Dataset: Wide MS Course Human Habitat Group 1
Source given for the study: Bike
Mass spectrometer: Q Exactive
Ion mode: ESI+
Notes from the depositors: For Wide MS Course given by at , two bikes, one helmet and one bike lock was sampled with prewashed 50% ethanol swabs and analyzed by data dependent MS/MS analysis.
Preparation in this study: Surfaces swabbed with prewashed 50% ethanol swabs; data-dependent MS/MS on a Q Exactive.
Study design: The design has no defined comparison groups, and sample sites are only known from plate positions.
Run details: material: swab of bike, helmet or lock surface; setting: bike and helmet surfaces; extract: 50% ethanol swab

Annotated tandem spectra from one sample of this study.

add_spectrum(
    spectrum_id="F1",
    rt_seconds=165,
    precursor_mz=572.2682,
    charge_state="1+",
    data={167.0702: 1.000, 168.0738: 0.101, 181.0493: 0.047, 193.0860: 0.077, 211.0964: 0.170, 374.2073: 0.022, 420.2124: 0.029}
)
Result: Ion C27H42NO12+, likely [M+NH4]+ of C27H38O12; structure open.
Peak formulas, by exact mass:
  211.0964: C11H15O4+
  193.0860: C11H13O3+
  181.0493: C9H9O4+
  167.0702: C9H11O3+

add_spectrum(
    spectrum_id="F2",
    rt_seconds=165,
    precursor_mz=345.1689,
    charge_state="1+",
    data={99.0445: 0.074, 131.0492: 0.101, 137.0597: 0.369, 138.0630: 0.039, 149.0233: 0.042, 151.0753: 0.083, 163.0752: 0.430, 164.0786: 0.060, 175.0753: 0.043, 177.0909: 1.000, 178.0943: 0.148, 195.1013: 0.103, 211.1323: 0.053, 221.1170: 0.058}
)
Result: Ion C20H25O5+, likely [M+H]+ of C20H24O5; structure open.
Peak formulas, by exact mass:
  221.1170: C13H17O3+
  211.1323: C12H19O3+
  195.1013: C11H15O3+
  177.0909: C11H13O2+
  175.0753: C11H11O2+
  163.0752: C10H11O2+
  151.0753: C9H11O2+
  149.0233: C8H5O3+
  137.0597: C8H9O2+
  131.0492: C9H7O+
  99.0445: C5H7O2+

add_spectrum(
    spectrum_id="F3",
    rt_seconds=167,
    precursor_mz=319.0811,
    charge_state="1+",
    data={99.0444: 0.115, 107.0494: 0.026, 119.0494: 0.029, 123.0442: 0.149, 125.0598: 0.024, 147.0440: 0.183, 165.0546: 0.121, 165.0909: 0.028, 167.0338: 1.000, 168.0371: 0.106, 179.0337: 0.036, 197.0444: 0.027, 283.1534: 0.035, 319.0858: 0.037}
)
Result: Ion C16H15O7+, likely [M+H]+ of C16H14O7; structure open.
Ranked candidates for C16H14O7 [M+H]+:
  O=Cc1c(O)cc(O)c2c1OC(c1ccc(O)c(O)c1)C(O)C2: 0.09
  O=Cc1c(O)cc2c(c1O)CC(O)C(c1ccc(O)c(O)c1)O2: 0.08
  other: 0.83
Peak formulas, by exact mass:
  167.0338: C8H7O4+
  165.0546: C9H9O3+
  147.0440: C9H7O2+
  123.0442: C7H7O2+
  99.0444: C5H7O2+

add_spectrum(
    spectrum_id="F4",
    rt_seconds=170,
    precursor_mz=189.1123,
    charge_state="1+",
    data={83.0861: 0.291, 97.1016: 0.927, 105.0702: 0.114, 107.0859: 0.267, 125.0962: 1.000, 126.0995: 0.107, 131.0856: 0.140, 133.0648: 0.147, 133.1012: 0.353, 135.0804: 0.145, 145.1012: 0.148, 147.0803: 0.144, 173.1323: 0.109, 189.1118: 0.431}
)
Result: Ion C9H17O4+, likely [M+H]+ of C9H16O4; structure open.
Ranked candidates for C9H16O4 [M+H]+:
  Azelaic acid, O=C(O)CCCCCCCC(=O)O: 0.28
  other: 0.72
Peak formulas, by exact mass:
  189.1118: C9H17O4+ (precursor)
  107.0859: C8H11+
  105.0702: C8H9+
  97.1016: C7H13+
  83.0861: C6H11+

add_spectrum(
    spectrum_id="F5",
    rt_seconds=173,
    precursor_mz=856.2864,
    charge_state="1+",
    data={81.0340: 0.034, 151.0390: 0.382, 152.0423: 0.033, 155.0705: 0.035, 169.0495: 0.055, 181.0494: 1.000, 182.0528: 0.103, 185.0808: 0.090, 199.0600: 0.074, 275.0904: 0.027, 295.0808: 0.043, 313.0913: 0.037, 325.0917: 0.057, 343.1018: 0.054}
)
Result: Ion C38H50NO21+, likely [M+NH4]+ of C38H46O21; structure open.
Ranked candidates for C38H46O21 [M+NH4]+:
  COc1cc(C(=O)OCC2OC(Oc3cc(OC)c(OC)c(OC)c3)C(O)C(O)C2O)ccc1OC1OC(COC(=O)c2cc(OC)c(O)c(OC)c2)C(O)C(O)C1O (in silico): 0.11
  other: 0.89
Peak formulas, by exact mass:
  343.1018: C15H19O9+
  325.0917: C15H17O8+
  295.0808: C14H15O7+
  199.0600: C9H11O5+
  185.0808: C9H13O4+
  181.0494: C9H9O4+
  169.0495: C8H9O4+
  151.0390: C8H7O3+

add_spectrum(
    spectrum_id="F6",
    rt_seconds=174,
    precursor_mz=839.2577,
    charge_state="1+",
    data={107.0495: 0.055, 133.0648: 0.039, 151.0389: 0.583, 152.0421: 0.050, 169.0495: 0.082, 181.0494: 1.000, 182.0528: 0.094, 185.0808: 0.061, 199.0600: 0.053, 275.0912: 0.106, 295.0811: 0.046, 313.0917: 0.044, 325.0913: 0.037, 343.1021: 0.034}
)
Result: Ion formula C38H47O21+; adduct and structure open. Class: Tannins.
Peak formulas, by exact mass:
  313.0917: C14H17O8+
  295.0811: C14H15O7+
  275.0912: C15H15O5+
  199.0600: C9H11O5+
  185.0808: C9H13O4+
  181.0494: C9H9O4+
  169.0495: C8H9O4+
  151.0389: C8H7O3+
  107.0495: C7H7O+

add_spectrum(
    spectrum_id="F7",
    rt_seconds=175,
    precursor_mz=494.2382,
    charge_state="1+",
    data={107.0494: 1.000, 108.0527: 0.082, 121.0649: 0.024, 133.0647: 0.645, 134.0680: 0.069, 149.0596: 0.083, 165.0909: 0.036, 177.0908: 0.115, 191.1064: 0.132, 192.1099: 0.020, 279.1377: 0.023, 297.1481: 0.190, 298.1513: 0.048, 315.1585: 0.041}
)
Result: [M+NH4]+, C25H32O9, O=C(CCc1ccc(O)cc1)CC(CCc1ccc(O)cc1)OC1OC(CO)C(O)C(O)C1O, 1,7-bis(4-hydroxyphenyl)-5-[(2R,3R,4S,5S,6R)-3,4,5-trihydroxy-6-(hydroxymethyl)oxan-2-yl]oxyheptan-3-one [level 2] A positional isomer or stereoisomer could give the same spectrum.
Peak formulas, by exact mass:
  315.1585: C19H23O4+
  297.1481: C19H21O3+
  191.1064: C12H15O2+
  177.0908: C11H13O2+
  165.0909: C10H13O2+
  149.0596: C9H9O2+
  133.0647: C9H9O+
  121.0649: C8H9O+
  107.0494: C7H7O+

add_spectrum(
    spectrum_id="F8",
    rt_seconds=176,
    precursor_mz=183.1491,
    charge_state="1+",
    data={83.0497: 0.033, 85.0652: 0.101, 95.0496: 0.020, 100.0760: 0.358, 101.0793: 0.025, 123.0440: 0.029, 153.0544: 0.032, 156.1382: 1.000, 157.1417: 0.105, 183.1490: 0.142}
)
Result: Ion formula C10H19N2O+; adduct and structure open.
Peak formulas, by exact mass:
  183.1490: C10H19N2O+ (precursor)
  156.1382: C9H18NO+
  100.0760: C5H10NO+
  85.0652: C5H9O+

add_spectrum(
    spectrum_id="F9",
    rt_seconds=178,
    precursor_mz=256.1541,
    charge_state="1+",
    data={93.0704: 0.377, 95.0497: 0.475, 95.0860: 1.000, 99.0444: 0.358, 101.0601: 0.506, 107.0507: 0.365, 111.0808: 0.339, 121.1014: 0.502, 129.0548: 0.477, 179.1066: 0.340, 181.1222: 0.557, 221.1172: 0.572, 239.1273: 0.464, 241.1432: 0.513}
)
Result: Ion formula C13H22NO4+; adduct and structure open.
Peak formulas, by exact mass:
  239.1273: C13H19O4+
  221.1172: C13H17O3+
  181.1222: C11H17O2+
  179.1066: C11H15O2+
  129.0548: C6H9O3+
  111.0808: C7H11O+
  101.0601: C5H9O2+
  99.0444: C5H7O2+
  95.0860: C7H11+
  95.0497: C6H7O+
  93.0704: C7H9+

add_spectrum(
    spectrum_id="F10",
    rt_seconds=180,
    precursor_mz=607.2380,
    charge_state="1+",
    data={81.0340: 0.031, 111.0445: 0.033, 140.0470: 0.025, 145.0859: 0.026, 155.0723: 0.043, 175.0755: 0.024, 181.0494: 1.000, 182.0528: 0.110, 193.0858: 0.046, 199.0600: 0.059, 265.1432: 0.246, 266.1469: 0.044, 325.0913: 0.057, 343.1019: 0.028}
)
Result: Ion formula C30H39O13+; adduct and structure open.
Peak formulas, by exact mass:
  325.0913: C15H17O8+
  265.1432: C15H21O4+
  199.0600: C9H11O5+
  193.0858: C11H13O3+
  181.0494: C9H9O4+

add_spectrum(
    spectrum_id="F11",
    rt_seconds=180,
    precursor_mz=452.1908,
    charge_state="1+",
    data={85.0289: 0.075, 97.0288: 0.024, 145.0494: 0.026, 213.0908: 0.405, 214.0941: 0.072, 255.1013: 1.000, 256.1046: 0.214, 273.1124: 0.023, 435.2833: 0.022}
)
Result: Ion C22H30NO9+; neutral C22H26O9, RDBE 10; structure open.
Peak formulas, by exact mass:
  255.1013: C16H15O3+
  213.0908: C14H13O2+
  85.0289: C4H5O2+

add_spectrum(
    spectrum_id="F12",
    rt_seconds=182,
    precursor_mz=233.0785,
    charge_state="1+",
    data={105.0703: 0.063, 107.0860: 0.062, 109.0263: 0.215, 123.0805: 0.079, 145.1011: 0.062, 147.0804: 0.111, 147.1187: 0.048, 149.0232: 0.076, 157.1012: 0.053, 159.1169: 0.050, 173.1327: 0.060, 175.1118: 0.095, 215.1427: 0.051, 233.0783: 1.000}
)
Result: Ion C11H14NaO4+, likely [M+Na]+ of C11H14O4; structure open. Class: Benzene and substituted derivatives. This ion alone may not settle the call.
Peak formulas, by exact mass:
  233.0783: C11H14NaO4+ (precursor)
  149.0232: C8H5O3+
  147.0804: C10H11O+
  109.0263: C4H6NaO2+
  107.0860: C8H11+
  105.0703: C8H9+

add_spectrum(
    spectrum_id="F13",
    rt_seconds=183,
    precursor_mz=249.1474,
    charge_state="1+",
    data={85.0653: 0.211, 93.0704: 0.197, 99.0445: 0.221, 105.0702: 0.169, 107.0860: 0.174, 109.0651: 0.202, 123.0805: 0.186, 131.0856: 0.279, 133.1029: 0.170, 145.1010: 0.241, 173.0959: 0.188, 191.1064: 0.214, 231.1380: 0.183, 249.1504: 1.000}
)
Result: No annotation.

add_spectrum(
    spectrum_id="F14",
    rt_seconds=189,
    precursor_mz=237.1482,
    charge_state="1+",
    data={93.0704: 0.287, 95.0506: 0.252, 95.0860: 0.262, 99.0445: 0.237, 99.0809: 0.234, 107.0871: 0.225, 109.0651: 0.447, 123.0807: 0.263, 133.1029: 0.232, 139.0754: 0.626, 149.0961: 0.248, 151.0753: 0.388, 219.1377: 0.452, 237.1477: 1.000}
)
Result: Ion formula C14H21O3+; adduct and structure open.
Peak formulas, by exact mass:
  237.1477: C14H21O3+ (precursor)
  219.1377: C14H19O2+
  151.0753: C9H11O2+
  149.0961: C10H13O+
  139.0754: C8H11O2+
  109.0651: C7H9O+
  99.0809: C6H11O+
  99.0445: C5H7O2+
  95.0860: C7H11+
  93.0704: C7H9+

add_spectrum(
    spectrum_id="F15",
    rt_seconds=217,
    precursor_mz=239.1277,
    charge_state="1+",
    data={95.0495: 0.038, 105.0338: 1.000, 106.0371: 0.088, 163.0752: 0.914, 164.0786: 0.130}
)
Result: Ion C13H19O4+, likely [M+H]+ of C13H18O4; structure open.
Peak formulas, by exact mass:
  163.0752: C10H11O2+
  105.0338: C7H5O+

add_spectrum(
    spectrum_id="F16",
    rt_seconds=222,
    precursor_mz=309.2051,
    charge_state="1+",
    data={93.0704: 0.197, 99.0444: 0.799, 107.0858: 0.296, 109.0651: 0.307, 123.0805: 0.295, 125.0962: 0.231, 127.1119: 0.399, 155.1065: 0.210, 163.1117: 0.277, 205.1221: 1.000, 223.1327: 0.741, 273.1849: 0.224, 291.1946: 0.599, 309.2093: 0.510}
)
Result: Unassigned.

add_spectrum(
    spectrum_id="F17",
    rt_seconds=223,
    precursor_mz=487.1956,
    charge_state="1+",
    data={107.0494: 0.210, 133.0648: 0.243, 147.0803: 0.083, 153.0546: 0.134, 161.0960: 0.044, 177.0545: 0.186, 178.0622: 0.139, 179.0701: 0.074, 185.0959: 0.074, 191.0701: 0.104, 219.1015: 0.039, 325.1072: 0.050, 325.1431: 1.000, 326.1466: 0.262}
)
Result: Precursor ion composition C26H31O9+; no structure assigned.
Peak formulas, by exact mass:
  325.1431: C20H21O4+
  325.1072: C19H17O5+
  191.0701: C11H11O3+
  185.0959: C13H13O+
  179.0701: C10H11O3+
  178.0622: C10H10O3+•
  177.0545: C10H9O3+
  161.0960: C11H13O+
  153.0546: C8H9O3+
  147.0803: C10H11O+
  133.0648: C9H9O+
  107.0494: C7H7O+

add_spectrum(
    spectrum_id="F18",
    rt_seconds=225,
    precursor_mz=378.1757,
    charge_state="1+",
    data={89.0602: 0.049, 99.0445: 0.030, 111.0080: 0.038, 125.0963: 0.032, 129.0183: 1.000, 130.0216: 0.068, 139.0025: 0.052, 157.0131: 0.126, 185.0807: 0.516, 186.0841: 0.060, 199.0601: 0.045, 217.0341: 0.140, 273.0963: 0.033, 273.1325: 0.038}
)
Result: Ion C16H28NO9+, likely [M+NH4]+ of C16H24O9; structure open.
Peak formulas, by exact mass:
  217.0341: C8H9O7+
  199.0601: C9H11O5+
  185.0807: C9H13O4+
  157.0131: C6H5O5+
  129.0183: C5H5O4+
  89.0602: C4H9O2+

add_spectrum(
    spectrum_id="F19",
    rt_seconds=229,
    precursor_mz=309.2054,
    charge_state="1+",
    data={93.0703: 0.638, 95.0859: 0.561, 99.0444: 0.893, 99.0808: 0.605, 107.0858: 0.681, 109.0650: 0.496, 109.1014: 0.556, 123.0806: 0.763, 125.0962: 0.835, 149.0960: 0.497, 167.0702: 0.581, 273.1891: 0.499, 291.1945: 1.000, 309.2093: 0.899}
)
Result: Unassigned.

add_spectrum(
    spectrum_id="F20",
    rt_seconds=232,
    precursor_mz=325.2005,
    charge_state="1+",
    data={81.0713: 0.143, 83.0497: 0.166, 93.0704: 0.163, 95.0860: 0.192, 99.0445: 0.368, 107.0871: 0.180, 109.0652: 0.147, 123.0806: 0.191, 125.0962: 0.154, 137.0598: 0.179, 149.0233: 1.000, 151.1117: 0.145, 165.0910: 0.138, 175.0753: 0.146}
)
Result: Ion formula C18H29O5+; adduct and structure open.
Peak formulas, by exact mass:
  175.0753: C11H11O2+
  165.0910: C10H13O2+
  151.1117: C10H15O+
  149.0233: C8H5O3+
  137.0598: C8H9O2+
  109.0652: C7H9O+
  99.0445: C5H7O2+
  95.0860: C7H11+
  93.0704: C7H9+
  83.0497: C5H7O+

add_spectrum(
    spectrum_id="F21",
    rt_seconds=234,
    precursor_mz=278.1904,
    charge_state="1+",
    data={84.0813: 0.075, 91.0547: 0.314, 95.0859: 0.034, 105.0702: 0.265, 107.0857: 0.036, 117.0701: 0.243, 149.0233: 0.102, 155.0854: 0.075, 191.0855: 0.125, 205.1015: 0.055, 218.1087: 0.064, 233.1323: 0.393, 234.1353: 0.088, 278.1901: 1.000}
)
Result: Ion formula C20H24N+; adduct and structure open.
Peak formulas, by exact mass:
  278.1901: C20H24N+ (precursor)
  233.1323: C18H17+
  218.1087: C17H14+•
  205.1015: C16H13+
  191.0855: C15H11+
  155.0854: C12H11+
  117.0701: C9H9+
  107.0857: C8H11+
  105.0702: C8H9+
  95.0859: C7H11+
  91.0547: C7H7+
  84.0813: C5H10N+

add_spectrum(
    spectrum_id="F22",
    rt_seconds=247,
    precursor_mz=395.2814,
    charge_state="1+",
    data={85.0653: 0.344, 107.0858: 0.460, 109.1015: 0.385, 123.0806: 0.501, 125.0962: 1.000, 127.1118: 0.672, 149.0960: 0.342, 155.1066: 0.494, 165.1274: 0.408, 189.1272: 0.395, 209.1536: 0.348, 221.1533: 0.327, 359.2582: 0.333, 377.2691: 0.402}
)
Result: Ion formula C23H39O5+; adduct and structure open.
Peak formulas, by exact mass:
  377.2691: C23H37O4+
  359.2582: C23H35O3+
  221.1533: C14H21O2+
  209.1536: C13H21O2+
  189.1272: C13H17O+
  165.1274: C11H17O+
  155.1066: C9H15O2+
  149.0960: C10H13O+
  127.1118: C8H15O+
  109.1015: C8H13+
  107.0858: C8H11+
  85.0653: C5H9O+

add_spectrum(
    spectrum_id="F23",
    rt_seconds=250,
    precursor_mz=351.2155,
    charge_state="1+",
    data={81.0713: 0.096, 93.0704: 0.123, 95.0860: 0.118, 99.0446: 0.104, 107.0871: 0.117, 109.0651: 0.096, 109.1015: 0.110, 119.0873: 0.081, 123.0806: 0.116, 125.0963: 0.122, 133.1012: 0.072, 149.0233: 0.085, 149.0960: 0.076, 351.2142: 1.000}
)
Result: No annotation.

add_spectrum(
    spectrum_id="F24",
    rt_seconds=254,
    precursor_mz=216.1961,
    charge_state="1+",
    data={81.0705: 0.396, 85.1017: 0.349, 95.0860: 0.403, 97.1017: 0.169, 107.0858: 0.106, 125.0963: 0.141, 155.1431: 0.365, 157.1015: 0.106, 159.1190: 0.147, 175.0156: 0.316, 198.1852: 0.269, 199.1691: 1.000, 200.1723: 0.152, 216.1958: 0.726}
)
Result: Ion C12H26NO2+, likely [M+H]+ of C12H25NO2; structure open. Class: Organonitrogen compounds.
Ranked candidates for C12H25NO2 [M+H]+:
  NAE 10:0, CCCCCCCCCC(=O)NCCO: 0.46
  2-aminoethyl decanoate, CCCCCCCCCC(=O)OCCN: 0.06
  other: 0.48
Peak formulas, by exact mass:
  216.1958: C12H26NO2+ (precursor)
  199.1691: C12H23O2+
  198.1852: C12H24NO+
  155.1431: C10H19O+
  107.0858: C8H11+
  97.1017: C7H13+
  95.0860: C7H11+
  85.1017: C6H13+
  81.0705: C6H9+

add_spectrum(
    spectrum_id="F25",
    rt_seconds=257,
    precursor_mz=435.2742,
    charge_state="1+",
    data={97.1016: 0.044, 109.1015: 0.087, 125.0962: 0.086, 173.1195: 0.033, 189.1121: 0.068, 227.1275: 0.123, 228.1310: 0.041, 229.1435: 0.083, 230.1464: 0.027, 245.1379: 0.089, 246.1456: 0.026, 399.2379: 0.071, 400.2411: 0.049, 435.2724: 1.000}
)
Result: Level 4: C25H39O6+.
Peak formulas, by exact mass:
  435.2724: C25H39O6+ (precursor)
  245.1379: C12H21O5+
  229.1435: C12H21O4+
  227.1275: C12H19O4+
  189.1121: C9H17O4+
  109.1015: C8H13+
  97.1016: C7H13+

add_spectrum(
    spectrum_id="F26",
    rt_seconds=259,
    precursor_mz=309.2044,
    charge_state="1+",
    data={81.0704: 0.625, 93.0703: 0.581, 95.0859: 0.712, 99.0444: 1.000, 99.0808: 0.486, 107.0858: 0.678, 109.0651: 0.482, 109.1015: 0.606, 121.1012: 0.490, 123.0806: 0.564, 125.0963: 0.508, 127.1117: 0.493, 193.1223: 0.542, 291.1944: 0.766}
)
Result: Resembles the [M+H-H2O]+ spectrum of FA 18:3;O2 (m/z 293.2111); the precursor differs by +O. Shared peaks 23, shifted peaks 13. Ion formula C18H29O4+. The link is tentative.
Peak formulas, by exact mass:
  291.1944: C18H27O3+
  193.1223: C12H17O2+
  109.1015: C8H13+
  109.0651: C7H9O+
  107.0858: C8H11+
  99.0808: C6H11O+
  99.0444: C5H7O2+
  95.0859: C7H11+
  93.0703: C7H9+
  81.0704: C6H9+

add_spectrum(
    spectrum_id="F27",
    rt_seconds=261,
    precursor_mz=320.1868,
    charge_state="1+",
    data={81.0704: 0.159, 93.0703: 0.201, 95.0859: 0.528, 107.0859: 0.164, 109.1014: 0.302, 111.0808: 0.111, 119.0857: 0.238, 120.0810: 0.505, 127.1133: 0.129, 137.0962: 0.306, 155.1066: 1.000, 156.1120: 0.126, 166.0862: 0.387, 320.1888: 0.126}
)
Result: Ion C18H26NO4+, likely [M+H]+ of C18H25NO4; structure open.
Peak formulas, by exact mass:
  320.1888: C18H26NO4+ (precursor)
  166.0862: C9H12NO2+
  155.1066: C9H15O2+
  137.0962: C9H13O+
  120.0810: C8H10N+
  119.0857: C9H11+
  111.0808: C7H11O+
  109.1014: C8H13+
  107.0859: C8H11+
  95.0859: C7H11+
  93.0703: C7H9+
  81.0704: C6H9+

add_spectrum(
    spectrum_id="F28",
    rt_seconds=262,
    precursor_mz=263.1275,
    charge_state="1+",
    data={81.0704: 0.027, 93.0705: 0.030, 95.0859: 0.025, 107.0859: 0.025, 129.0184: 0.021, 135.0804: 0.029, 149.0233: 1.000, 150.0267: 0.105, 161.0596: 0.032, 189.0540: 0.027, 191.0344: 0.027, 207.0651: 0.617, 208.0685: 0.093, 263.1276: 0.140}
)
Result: Ion formula C15H19O4+; adduct and structure open.
Peak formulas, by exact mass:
  263.1276: C15H19O4+ (precursor)
  207.0651: C11H11O4+
  149.0233: C8H5O3+

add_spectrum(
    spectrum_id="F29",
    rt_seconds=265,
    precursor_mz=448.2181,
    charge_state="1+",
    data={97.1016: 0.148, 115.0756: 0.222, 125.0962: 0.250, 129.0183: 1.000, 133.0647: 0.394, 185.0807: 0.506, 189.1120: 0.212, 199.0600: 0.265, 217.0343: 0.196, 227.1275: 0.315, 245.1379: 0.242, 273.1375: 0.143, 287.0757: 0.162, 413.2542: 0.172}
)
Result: Ion C20H34NO10+, likely [M+NH4]+ of C20H30O10; structure open.
Peak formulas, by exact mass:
  287.0757: C12H15O8+
  245.1379: C12H21O5+
  227.1275: C12H19O4+
  217.0343: C8H9O7+
  199.0600: C9H11O5+
  189.1120: C9H17O4+
  185.0807: C9H13O4+
  133.0647: C9H9O+
  129.0183: C5H5O4+
  115.0756: C6H11O2+
  97.1016: C7H13+

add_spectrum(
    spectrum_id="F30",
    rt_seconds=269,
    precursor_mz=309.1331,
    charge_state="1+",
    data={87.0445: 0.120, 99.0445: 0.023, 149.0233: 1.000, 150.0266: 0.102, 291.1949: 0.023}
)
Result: Ion C16H21O6+, likely [M+H]+ of C16H20O6; structure open. Class: Benzene and substituted derivatives.
Peak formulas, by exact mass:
  149.0233: C8H5O3+
  87.0445: C4H7O2+

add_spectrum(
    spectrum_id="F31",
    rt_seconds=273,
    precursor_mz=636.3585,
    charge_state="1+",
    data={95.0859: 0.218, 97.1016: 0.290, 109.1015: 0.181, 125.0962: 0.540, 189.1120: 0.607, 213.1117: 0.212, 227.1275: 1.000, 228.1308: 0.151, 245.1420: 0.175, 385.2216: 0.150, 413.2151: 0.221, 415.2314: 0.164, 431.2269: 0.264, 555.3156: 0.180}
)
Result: Ion C30H54NO13+, likely [M+NH4]+ of C30H50O13; structure open.
Peak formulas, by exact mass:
  555.3156: C29H47O10+
  431.2269: C21H35O9+
  415.2314: C21H35O8+
  385.2216: C20H33O7+
  245.1420: C15H19NO2+•
  227.1275: C12H19O4+
  213.1117: C11H17O4+
  189.1120: C9H17O4+
  109.1015: C8H13+
  97.1016: C7H13+
  95.0859: C7H11+

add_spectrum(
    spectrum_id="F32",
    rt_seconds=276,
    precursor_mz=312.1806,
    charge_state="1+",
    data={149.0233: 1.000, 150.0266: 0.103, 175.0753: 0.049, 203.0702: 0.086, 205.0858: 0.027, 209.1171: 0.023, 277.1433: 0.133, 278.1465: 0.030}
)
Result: Ion C16H26NO5+, likely [M+NH4]+ of C16H22O5; structure open.
Peak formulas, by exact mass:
  277.1433: C16H21O4+
  149.0233: C8H5O3+

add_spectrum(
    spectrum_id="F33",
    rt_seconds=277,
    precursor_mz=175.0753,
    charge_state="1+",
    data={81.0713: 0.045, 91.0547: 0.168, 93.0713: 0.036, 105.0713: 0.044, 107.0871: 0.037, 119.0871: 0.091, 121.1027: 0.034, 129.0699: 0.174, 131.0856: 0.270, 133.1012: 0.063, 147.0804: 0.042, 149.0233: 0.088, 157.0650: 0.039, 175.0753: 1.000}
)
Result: Ion formula C11H11O2+; adduct and structure open.
Peak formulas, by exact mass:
  175.0753: C11H11O2+ (precursor)
  157.0650: C11H9O+
  147.0804: C10H11O+
  131.0856: C10H11+
  129.0699: C10H9+
  91.0547: C7H7+
